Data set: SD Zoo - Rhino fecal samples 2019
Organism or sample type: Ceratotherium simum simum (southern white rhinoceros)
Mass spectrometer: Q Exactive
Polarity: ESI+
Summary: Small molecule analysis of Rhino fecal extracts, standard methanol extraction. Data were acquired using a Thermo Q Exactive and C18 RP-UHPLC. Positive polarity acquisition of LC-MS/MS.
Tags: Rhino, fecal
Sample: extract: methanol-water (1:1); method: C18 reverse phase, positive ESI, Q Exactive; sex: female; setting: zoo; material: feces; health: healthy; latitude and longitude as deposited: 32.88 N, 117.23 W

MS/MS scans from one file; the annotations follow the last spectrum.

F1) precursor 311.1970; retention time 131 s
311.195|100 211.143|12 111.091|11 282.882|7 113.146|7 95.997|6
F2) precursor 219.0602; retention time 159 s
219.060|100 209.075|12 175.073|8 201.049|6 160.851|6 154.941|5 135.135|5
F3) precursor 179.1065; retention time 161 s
119.085|100[C9H11+ loss of C2H4O2] 133.101|28[C10H13+ loss of CH2O2] 179.107|25[C11H15O2+ precursor] 91.054|21[C7H7+ loss of C4H8O2] 161.096|15[C11H13O+ loss of H2O] 137.096|13[C9H13O+ loss of C2H2O] 105.070|6[C8H9+ loss of C3H6O2] 117.070|5[C9H9+ loss of C2H6O2]
F4) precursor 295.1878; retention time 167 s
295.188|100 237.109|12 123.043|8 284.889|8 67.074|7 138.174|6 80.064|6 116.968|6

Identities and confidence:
F1 (311.1970): Unassigned.
F2 (219.0602): No annotation.
F3 (179.1065): Level 3: related to the [M+H-H2O]+ ion of 3-hydroxy-4,6-nonadienoic acid, CCC=CC=CC(O)CC(=O)O, with +C2H2 (+26.0157 Da). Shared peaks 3, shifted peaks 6. That gives C11H15O2+. Suggests C2H2 more (two carbons and a double bond). The link is tentative.
F4 (295.1878): Unassigned.
